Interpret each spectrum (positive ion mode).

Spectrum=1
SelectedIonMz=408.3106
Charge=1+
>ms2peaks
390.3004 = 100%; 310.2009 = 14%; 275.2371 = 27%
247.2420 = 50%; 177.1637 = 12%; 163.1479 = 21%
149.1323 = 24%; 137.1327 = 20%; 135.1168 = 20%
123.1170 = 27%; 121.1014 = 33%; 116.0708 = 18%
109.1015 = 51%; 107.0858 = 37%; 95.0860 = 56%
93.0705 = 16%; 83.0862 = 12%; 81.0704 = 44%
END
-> Likely formula C24H41NO4 ([M+H]+, ion C24H42NO4+). Observed at 10.8 min.
Peaks: 390.3004: C24H40NO3+ (loss of H2O); 275.2371: C19H31O+ (loss of C5H11NO3); 247.2420: C18H31+ (loss of C6H11NO4); 177.1637: C13H21+; 163.1479: C12H19+; 149.1323: C11H17+; 137.1327: C10H17+; 135.1168: C10H15+; 123.1170: C9H15+; 121.1014: C9H13+; 116.0708: C5H10NO2+; 109.1015: C8H13+; 107.0858: C8H11+; 95.0860: C7H11+; 93.0705: C7H9+; 83.0862: C6H11+; 81.0704: C6H9+

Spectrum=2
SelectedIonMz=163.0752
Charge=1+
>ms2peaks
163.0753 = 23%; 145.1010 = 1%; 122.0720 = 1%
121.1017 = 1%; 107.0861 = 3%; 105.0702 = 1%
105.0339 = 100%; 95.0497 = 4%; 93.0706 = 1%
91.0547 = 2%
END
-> The ion is C10H11O2+. Observed at 10.4 min.
Peaks: 163.0753: C10H11O2+ precursor; 105.0339: C7H5O+ (loss of C3H6O); 95.0497: C6H7O+ (loss of C4H4O)

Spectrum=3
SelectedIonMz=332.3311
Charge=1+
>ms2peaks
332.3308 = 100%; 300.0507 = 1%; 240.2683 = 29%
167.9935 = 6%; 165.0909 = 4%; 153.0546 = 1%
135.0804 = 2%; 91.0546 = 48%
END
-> [M]+ of C23H42N: Benzyl-dimethyl-tetradecylammonium, CCCCCCCCCCCCCC[N+](C)(C)Cc1ccccc1, or an isomer much like it. Class: Benzene and substituted derivatives. Observed at 10.4 min.
Peaks: 332.3308: C23H42N+ precursor; 240.2683: C16H34N+ (loss of C7H8); 91.0546: C7H7+
Candidates for C23H42N [M]+, with the chance of each: 93% Benzyl-dimethyl-tetradecylammonium, CCCCCCCCCCCCCC[N+](C)(C)Cc1ccccc1; 7% something else

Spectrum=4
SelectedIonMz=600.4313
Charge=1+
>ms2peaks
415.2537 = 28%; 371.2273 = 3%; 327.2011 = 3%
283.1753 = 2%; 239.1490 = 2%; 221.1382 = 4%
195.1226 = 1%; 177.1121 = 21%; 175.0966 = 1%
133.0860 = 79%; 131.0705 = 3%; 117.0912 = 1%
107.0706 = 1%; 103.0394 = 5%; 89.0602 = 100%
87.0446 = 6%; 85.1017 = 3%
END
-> Likely formula C29H58O11 ([M+NH4]+, ion C29H62NO11+). Observed at 10.6 min.
Peaks: 415.2537: C18H39O10+ (loss of C11H23NO); 177.1121: C8H17O4+; 133.0860: C6H13O3+; 103.0394: C4H7O3+; 89.0602: C4H9O2+; 87.0446: C4H7O2+
Candidates for C29H58O11 [M+NH4]+, with the chance of each: 15% CCCCCCCCCCCOCCOCCOCCOCCOCCOCCOCCOCCOCC(=O)O (in silico); 4% CCCCCCCCCCC(=O)OCCOCCOCCOCCOCCOCCOCCOCCOCCO (in silico); 81% something else

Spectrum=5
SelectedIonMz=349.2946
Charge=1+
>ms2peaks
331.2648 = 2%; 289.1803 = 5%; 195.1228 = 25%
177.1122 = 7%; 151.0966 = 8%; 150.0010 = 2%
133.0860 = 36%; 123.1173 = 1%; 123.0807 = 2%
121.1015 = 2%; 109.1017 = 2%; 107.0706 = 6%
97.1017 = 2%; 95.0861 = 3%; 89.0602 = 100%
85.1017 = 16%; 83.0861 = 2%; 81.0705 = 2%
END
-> Likely formula C19H40O5 ([M+H]+, ion C19H41O5+). Class: Organooxygen compounds. Observed at 10.6 min.
Peaks: 195.1228: C8H19O5+ (loss of C11H22); 151.0966: C6H15O4+ (loss of C13H26O); 107.0706: C4H11O3+; 85.1017: C6H13+
Candidates for C19H40O5 [M+H]+, with the chance of each: 43% 2-[2-[2-(2-undecoxyethoxy)ethoxy]ethoxy]ethanol, CCCCCCCCCCCOCCOCCOCCOCCO; 6% 2-[2-[2-[2-(3-methyldecoxy)ethoxy]ethoxy]ethoxy]ethanol, CCCCCCCC(C)CCOCCOCCOCCOCCO; 5% 2-[2-[2-[2-(2-methyldecoxy)ethoxy]ethoxy]ethoxy]ethanol, CCCCCCCCC(C)COCCOCCOCCOCCO; 4% 2-[2-[2-[2-(9-methyldecoxy)ethoxy]ethoxy]ethoxy]ethanol, CC(C)CCCCCCCCOCCOCCOCCOCCO; 3% 2-[2-[2-[2-(4-methyldecoxy)ethoxy]ethoxy]ethoxy]ethanol, CCCCCCC(C)CCCOCCOCCOCCOCCO; 39% something else

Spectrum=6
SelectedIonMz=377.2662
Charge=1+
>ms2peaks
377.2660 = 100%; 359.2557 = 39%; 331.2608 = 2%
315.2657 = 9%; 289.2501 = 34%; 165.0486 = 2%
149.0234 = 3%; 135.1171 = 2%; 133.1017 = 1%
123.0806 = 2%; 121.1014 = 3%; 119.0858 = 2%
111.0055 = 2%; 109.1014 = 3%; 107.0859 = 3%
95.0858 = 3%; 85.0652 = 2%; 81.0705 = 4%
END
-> Likely formula C21H38O4 ([M+Na]+, ion C21H38NaO4+). Observed at 10.4 min.
Peaks: 377.2660: C21H38NaO4+ precursor; 359.2557: C21H36NaO3+ (loss of H2O); 331.2608: C20H36NaO2+ (loss of CH2O2); 315.2657: C20H36NaO+ (loss of CH2O3); 289.2501: C18H34NaO+ (loss of C3H4O3); 123.0806: C8H11O+; 121.1014: C9H13+; 109.1014: C8H13+; 107.0859: C8H11+; 95.0858: C7H11+; 85.0652: C5H9O+; 81.0705: C6H9+

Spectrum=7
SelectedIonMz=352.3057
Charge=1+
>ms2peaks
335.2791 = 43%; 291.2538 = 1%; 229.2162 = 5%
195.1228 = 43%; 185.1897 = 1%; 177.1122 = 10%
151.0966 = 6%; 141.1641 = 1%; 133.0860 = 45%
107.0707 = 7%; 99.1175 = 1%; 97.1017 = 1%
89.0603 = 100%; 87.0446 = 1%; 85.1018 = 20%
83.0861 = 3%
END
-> Likely formula C18H38O5 ([M+NH4]+, ion C18H42NO5+). Class: Organooxygen compounds. Observed at 10.4 min.
Peaks: 335.2791: C18H39O5+ (loss of NH3); 195.1228: C8H19O5+ (loss of C10H23N); 151.0966: C6H15O4+; 107.0707: C4H11O3+; 85.1018: C6H13+
Candidates for C18H38O5 [M+NH4]+, with the chance of each: 37% 2-[2-[2-(2-decoxyethoxy)ethoxy]ethoxy]ethanol, CCCCCCCCCCOCCOCCOCCOCCO; 5% 2-[2-[2-[2-(8-methylnonoxy)ethoxy]ethoxy]ethoxy]ethanol, CC(C)CCCCCCCOCCOCCOCCOCCO; 58% something else

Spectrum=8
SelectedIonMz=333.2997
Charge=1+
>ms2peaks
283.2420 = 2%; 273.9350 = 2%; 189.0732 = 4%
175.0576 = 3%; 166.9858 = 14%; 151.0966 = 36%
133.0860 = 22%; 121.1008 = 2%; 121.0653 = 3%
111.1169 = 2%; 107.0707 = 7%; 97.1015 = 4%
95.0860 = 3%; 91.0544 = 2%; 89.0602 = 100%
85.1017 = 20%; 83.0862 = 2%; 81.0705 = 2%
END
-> The ion is C19H41O4+. Class: Organooxygen compounds. Observed at 11.1 min.
Peaks: 151.0966: C6H15O4+ (loss of C13H26); 107.0707: C4H11O3+; 85.1017: C6H13+

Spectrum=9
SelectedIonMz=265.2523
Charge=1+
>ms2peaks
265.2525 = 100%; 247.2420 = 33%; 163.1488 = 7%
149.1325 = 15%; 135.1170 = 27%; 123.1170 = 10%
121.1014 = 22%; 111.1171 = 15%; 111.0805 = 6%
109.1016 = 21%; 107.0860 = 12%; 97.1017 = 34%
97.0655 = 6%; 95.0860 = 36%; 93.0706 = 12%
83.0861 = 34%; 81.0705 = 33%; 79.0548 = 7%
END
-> The ion is C18H33O+. Observed at 11.2 min.
Peaks: 265.2525: C18H33O+ precursor; 247.2420: C18H31+ (loss of H2O); 163.1488: C12H19+ (loss of C6H14O); 149.1325: C11H17+ (loss of C7H16O); 135.1170: C10H15+ (loss of C8H18O); 123.1170: C9H15+ (loss of C9H18O); 121.1014: C9H13+ (loss of C9H20O); 111.1171: C8H15+ (loss of C10H18O); 111.0805: C7H11O+ (loss of C11H22); 109.1016: C8H13+ (loss of C10H20O); 107.0860: C8H11+ (loss of C10H22O); 97.1017: C7H13+ (loss of C11H20O); 97.0655: C6H9O+ (loss of C12H24); 95.0860: C7H11+ (loss of C11H22O); 93.0706: C7H9+ (loss of C11H24O); 83.0861: C6H11+ (loss of C12H22O); 81.0705: C6H9+ (loss of C12H24O); 79.0548: C6H7+ (loss of C12H26O)

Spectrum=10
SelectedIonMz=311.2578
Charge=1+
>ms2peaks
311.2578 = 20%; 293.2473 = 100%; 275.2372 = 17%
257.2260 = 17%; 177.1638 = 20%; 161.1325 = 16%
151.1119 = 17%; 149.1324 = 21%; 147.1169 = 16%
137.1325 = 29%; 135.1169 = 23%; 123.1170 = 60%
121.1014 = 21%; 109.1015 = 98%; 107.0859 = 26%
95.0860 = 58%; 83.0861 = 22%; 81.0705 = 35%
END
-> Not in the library, but it fragments like FA 20:2 offset by +1.9793 = +O -CH2. (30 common, 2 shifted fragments) So [M+H]+ of C19H34O3. The link is tentative. Observed at 10.4 min.
Peaks: 311.2578: C19H35O3+ precursor; 293.2473: C19H33O2+ (loss of H2O); 275.2372: C19H31O+ (loss of 2 H2O); 177.1638: C13H21+ (loss of C6H14O3); 161.1325: C12H17+ (loss of C7H18O3); 151.1119: C10H15O+ (loss of C9H20O2); 149.1324: C11H17+ (loss of C8H18O3); 147.1169: C11H15+ (loss of C8H20O3); 137.1325: C10H17+ (loss of C9H18O3); 135.1169: C10H15+ (loss of C9H20O3); 123.1170: C9H15+ (loss of C10H20O3); 121.1014: C9H13+ (loss of C10H22O3); 109.1015: C8H13+; 107.0859: C8H11+; 95.0860: C7H11+; 83.0861: C6H11+; 81.0705: C6H9+

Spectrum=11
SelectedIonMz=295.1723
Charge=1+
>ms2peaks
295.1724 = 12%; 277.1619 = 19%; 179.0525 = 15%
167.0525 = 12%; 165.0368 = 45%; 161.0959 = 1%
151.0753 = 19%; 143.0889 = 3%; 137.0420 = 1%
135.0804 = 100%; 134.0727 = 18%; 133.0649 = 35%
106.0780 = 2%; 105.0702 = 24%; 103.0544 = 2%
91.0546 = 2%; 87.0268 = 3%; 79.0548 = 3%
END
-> Ion formula probably C17H27O2S+. Observed at 10.8 min.
Peaks: 295.1724: C17H27O2S+ precursor; 277.1619: C17H25OS+ (loss of H2O); 179.0525: C10H11OS+ (loss of C7H16O); 167.0525: C9H11OS+ (loss of C8H16O); 165.0368: C9H9OS+ (loss of C8H18O); 151.0753: C9H11O2+ (loss of C8H16S); 135.0804: C9H11O+ (loss of C8H16OS); 134.0727: C9H10O+•; 133.0649: C9H9O+ (loss of C8H18OS); 105.0702: C8H9+ (loss of C9H18O2S)

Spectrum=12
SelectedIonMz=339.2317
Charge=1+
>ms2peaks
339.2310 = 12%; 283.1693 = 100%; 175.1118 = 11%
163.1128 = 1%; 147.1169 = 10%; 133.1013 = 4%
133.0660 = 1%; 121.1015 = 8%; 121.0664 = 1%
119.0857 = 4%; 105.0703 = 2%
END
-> The ion is C23H31O2+. Observed at 11.0 min.
Peaks: 339.2310: C23H31O2+ precursor; 283.1693: C19H23O2+ (loss of C4H8); 175.1118: C12H15O+ (loss of C11H16O); 147.1169: C11H15+ (loss of C12H16O2); 133.1013: C10H13+; 121.1015: C9H13+

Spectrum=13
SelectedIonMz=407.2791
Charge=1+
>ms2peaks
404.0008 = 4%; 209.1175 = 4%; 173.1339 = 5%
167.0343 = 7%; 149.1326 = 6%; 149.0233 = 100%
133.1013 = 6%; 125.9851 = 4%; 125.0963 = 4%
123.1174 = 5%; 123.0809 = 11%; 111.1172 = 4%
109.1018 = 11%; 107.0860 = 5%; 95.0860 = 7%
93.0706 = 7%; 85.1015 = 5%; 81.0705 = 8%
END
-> Likely formula C24H38O5 ([M+H]+, ion C24H39O5+). Observed at 10.9 min.
Peaks: 209.1175: C12H17O3+ (loss of C12H22O2); 167.0343: C8H7O4+; 149.1326: C11H17+; 149.0233: C8H5O3+; 133.1013: C10H13+; 125.0963: C8H13O+; 123.1174: C9H15+; 123.0809: C8H11O+; 111.1172: C8H15+; 109.1018: C8H13+; 107.0860: C8H11+; 95.0860: C7H11+; 93.0706: C7H9+; 85.1015: C6H13+; 81.0705: C6H9+

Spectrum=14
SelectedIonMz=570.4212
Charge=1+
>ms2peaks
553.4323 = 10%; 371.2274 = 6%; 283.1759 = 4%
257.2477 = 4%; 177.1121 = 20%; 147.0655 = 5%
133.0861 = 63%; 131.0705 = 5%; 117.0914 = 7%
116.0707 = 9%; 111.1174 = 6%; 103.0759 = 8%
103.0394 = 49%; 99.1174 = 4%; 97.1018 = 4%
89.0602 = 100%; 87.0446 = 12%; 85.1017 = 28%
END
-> The ion is C28H60NO10+. Class: Carboxylic acids and derivatives. Observed at 10.8 min.
Peaks: 371.2274: C16H35O9+ (loss of C12H25NO); 177.1121: C8H17O4+; 147.0655: C6H11O4+; 133.0861: C6H13O3+; 131.0705: C6H11O3+; 117.0914: C6H13O2+; 111.1174: C8H15+; 103.0759: C5H11O2+; 103.0394: C4H7O3+; 99.1174: C7H15+; 97.1018: C7H13+; 89.0602: C4H9O2+; 87.0446: C4H7O2+; 85.1017: C6H13+

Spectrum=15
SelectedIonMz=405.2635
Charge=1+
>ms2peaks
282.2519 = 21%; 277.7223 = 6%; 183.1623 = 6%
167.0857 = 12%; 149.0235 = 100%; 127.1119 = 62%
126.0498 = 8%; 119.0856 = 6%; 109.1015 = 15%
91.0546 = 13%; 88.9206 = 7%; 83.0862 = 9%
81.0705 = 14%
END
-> Ion formula probably C24H37O5+. This ion alone may not settle the call. Observed at 11.1 min.
Peaks: 167.0857: C13H11+; 149.0235: C8H5O3+; 127.1119: C8H15O+; 119.0856: C9H11+; 109.1015: C8H13+; 91.0546: C7H7+; 83.0862: C6H11+; 81.0705: C6H9+

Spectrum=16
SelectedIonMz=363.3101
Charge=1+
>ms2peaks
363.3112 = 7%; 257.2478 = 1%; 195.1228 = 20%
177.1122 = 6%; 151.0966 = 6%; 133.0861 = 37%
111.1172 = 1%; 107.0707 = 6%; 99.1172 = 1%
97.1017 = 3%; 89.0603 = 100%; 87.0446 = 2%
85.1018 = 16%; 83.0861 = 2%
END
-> The ion is C20H43O5+. Observed at 10.9 min.
Peaks: 363.3112: C20H43O5+ precursor; 195.1228: C8H19O5+ (loss of C12H24); 151.0966: C6H15O4+; 107.0707: C4H11O3+; 85.1018: C6H13+

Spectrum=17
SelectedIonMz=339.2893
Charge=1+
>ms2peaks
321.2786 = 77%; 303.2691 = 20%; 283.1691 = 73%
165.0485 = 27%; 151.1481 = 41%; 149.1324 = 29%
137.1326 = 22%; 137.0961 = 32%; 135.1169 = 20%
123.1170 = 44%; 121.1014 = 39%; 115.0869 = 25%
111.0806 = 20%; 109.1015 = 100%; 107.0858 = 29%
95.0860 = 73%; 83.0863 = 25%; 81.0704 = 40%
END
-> The ion is C21H39O3+. Observed at 10.8 min.
Peaks: 321.2786: C21H37O2+ (loss of H2O); 303.2691: C21H35O+ (loss of 2 H2O); 151.1481: C11H19+ (loss of C10H20O3); 149.1324: C11H17+ (loss of C10H22O3); 137.1326: C10H17+; 137.0961: C9H13O+; 135.1169: C10H15+; 123.1170: C9H15+; 121.1014: C9H13+; 111.0806: C7H11O+; 109.1015: C8H13+; 107.0858: C8H11+; 95.0860: C7H11+; 83.0863: C6H11+; 81.0704: C6H9+

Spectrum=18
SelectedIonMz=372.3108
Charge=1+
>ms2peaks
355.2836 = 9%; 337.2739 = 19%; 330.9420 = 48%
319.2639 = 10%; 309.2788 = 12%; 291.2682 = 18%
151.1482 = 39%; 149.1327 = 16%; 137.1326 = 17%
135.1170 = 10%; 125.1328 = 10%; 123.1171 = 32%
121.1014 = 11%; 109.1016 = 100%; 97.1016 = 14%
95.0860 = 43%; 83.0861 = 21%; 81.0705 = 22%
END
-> Likely formula C21H38O4 ([M+NH4]+, ion C21H42NO4+). Observed at 10.4 min.
Peaks: 337.2739: C21H37O3+ (loss of H2O + NH3); 319.2639: C21H35O2+ (loss of 2 H2O + NH3); 309.2788: C20H37O2+ (loss of CH5NO2); 291.2682: C20H35O+ (loss of CH7NO3); 151.1482: C11H19+; 149.1327: C11H17+; 137.1326: C10H17+; 135.1170: C10H15+; 125.1328: C9H17+; 123.1171: C9H15+; 121.1014: C9H13+; 109.1016: C8H13+; 97.1016: C7H13+; 95.0860: C7H11+; 83.0861: C6H11+; 81.0705: C6H9+

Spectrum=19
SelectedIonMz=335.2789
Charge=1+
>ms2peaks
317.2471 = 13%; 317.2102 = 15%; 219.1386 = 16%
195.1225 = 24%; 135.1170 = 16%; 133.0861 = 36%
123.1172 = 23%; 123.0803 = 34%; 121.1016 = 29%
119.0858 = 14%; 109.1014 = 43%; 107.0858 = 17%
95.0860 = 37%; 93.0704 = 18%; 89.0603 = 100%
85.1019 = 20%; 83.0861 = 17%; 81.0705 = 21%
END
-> Likely formula C18H38O5 ([M+H]+, ion C18H39O5+). Class: Organooxygen compounds. Observed at 10.4 min.
Peaks: 195.1225: C8H19O5+ (loss of C10H20); 135.1170: C10H15+; 123.1172: C9H15+; 123.0803: C8H11O+; 121.1016: C9H13+; 119.0858: C9H11+; 109.1014: C8H13+; 107.0858: C8H11+; 95.0860: C7H11+; 93.0704: C7H9+; 85.1019: C6H13+; 83.0861: C6H11+; 81.0705: C6H9+
Candidates for C18H38O5 [M+H]+, with the chance of each: 28% 2-[2-[2-(2-decoxyethoxy)ethoxy]ethoxy]ethanol, CCCCCCCCCCOCCOCCOCCOCCO; 72% something else

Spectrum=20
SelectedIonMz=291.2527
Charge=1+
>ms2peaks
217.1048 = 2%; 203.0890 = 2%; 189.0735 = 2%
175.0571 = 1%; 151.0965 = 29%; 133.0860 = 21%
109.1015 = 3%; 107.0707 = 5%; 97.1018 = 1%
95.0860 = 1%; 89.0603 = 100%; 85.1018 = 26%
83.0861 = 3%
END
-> The ion is C16H35O4+. Observed at 10.3 min.
Peaks: 151.0965: C6H15O4+ (loss of C10H20); 107.0707: C4H11O3+ (loss of C12H24O); 85.1018: C6H13+

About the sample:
Source given for the study: environmental samples
Instrument: Q Exactive
Sample: depth (m): 10; material: seawater dissolved organic matter; extract: solid phase extraction (PPL), methanol elution; setting: reef; method: C18 reverse phase, Q Exactive
Project: DOM samples from Aruba 2019
